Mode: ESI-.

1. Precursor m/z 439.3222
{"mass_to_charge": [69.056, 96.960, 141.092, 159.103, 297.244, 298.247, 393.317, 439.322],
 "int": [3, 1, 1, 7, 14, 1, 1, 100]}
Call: Best ion formula, uncertain: C29H43O3-. Confidence 0.73. Energy setting: 27.5.
Annotated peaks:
  439.322 precursor
  393.317 C28H41O-
  297.244 C18H33O3-
  159.103 C8H15O3-
  141.092 C8H13O2-

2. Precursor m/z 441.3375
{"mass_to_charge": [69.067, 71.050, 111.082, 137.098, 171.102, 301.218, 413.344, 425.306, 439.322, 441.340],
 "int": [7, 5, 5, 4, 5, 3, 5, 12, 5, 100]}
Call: Composition C29H45O3-; not identified further. Confidence 0.99. Energy setting: 27.5.
Annotated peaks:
  441.340 precursor
  425.306 C28H41O3-
  413.344 C28H45O2-
  301.218 C20H29O2-
  171.102 C9H15O3-
  137.098 C9H13O-
  111.082 C7H11O-
  71.050 C4H7O-

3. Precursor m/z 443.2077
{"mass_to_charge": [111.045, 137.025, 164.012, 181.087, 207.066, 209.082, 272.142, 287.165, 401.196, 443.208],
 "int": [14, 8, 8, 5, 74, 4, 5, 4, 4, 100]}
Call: Ion C25H31O7-, likely [M-H]- of C25H32O7; structure open. Confidence 1.00. Energy setting: 27.5.
Annotated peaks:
  443.208 precursor
  401.196 C23H29O6-
  287.165 C18H23O3-
  209.082 C11H13O4-
  207.066 C11H11O4-
  181.087 C10H13O3-
  137.025 C7H5O3-
  111.045 C6H7O2-

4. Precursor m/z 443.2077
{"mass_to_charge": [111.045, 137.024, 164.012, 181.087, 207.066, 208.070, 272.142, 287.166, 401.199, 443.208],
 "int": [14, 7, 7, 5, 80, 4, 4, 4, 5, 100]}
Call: Ion C25H31O7-, likely [M-H]- of C25H32O7; structure open. Confidence 1.00. Energy setting: 27.5.
Annotated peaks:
  443.208 precursor
  401.199 C23H29O6-
  287.166 C18H23O3-
  207.066 C11H11O4-
  181.087 C10H13O3-
  137.024 C7H5O3-
  111.045 C6H7O2-

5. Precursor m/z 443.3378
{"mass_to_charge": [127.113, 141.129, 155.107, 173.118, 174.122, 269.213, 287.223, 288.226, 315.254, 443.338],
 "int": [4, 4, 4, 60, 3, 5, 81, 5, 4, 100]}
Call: Composition C25H47O6-; not identified further. Likely class: Fatty Acyls. Confidence 0.99. Energy setting: 27.5.
Annotated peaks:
  443.338 precursor
  315.254 C18H35O4-
  287.223 C16H31O4-
  269.213 C16H29O3-
  173.118 C9H17O3-
  155.107 C9H15O2-
  141.129 C9H17O-
  127.113 C8H15O-

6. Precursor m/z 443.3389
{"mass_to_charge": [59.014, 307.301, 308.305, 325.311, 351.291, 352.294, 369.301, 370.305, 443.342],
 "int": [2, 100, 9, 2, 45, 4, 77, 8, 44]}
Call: Composition C25H47O6-; not identified further. Confidence 1.00. Energy setting: 27.5.
Annotated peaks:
  443.342 precursor
  369.301 C22H41O4-
  351.291 C22H39O3-
  307.301 C21H39O-

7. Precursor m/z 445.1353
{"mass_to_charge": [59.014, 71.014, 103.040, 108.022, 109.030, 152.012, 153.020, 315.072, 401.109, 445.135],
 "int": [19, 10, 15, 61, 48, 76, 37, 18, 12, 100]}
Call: Ion C19H25O12-, likely [M-H]- of C19H26O12; structure open. Confidence 0.99. Energy setting: 27.5.
Annotated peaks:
  445.135 precursor
  401.109 C17H21O11-
  315.072 C13H15O9-
  153.020 C7H5O4-
  152.012 C7H4O4-•
  109.030 C6H5O2-
  108.022 C6H4O2-•
  103.040 C4H7O3-
  71.014 C3H3O2-
  59.014 C2H3O2-

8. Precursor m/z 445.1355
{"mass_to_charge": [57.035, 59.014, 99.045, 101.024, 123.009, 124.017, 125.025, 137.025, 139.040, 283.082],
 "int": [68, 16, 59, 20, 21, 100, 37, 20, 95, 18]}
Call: Ion C19H25O12-, likely [M-H]- of C19H26O12; structure open. Confidence 0.98. Energy setting: 27.5.
Ranked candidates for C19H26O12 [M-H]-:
  COc1cc(OC2OC(COC(=O)CC(C)(O)CC(=O)O)C(O)C(O)C2O)ccc1O, p=0.20
  COc1cc(O)ccc1OC1OC(COC(=O)CC(C)(O)CC(=O)O)C(O)C(O)C1O (in silico), p=0.03
  something else, p=0.77
Annotated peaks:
  283.082 C13H15O7-
  139.040 C7H7O3-
  137.025 C7H5O3-
  125.025 C6H5O3-
  124.017 C6H4O3-•
  101.024 C4H5O3-
  99.045 C5H7O2-
  59.014 C2H3O2-
  57.035 C3H5O-

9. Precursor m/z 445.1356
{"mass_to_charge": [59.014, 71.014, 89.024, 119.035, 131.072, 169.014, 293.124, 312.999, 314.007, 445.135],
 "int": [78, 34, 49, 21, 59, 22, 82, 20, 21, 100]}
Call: Ion C19H25O12-, likely [M-H]- of C19H26O12; structure open. Confidence 0.98. Energy setting: 27.5.
Annotated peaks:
  445.135 precursor
  293.124 C12H21O8-
  169.014 C7H5O5-
  131.072 C6H11O3-
  119.035 C4H7O4-
  89.024 C3H5O3-
  71.014 C3H3O2-
  59.014 C2H3O2-

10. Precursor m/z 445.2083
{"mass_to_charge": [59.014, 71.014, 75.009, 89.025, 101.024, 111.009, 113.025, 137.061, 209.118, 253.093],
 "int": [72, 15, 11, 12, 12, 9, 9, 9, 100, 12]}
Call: Composition C21H33O10-; not identified further. Confidence 0.98. Energy setting: 27.5.
Annotated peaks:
  253.093 C9H17O8-
  209.118 C12H17O3-
  137.061 C8H9O2-
  113.025 C5H5O3-
  111.009 C5H3O3-
  101.024 C4H5O3-
  89.025 C3H5O3-
  75.009 C2H3O3-
  71.014 C3H3O2-
  59.014 C2H3O2-

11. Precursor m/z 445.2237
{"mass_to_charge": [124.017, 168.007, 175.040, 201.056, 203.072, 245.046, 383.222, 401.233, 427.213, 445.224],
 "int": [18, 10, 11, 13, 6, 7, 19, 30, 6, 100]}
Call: Ion C25H33O7-, likely [M-H]- of C25H34O7; structure open. Confidence 0.97. Energy setting: 27.5.
Annotated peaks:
  445.224 precursor
  427.213 C25H31O6-
  401.233 C24H33O5-
  383.222 C24H31O4-
  245.046 C13H9O5-
  203.072 C12H11O3-
  201.056 C12H9O3-
  175.040 C10H7O3-
  168.007 C7H4O5-•
  124.017 C6H4O3-•

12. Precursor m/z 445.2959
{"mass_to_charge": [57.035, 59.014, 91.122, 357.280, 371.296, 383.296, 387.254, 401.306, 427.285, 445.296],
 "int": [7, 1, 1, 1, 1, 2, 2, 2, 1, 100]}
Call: Composition C27H41O5-; not identified further. Confidence 0.99. Energy setting: 27.5.
Annotated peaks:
  445.296 precursor
  427.285 C27H39O4-
  401.306 C26H41O3-
  387.254 C24H35O4-
  383.296 C26H39O2-
  371.296 C25H39O2-
  357.280 C24H37O2-
  59.014 C2H3O2-
  57.035 C3H5O-

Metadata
Species named by the depositors: Callistemon rigidus
Instrument: Q Exactive
Study: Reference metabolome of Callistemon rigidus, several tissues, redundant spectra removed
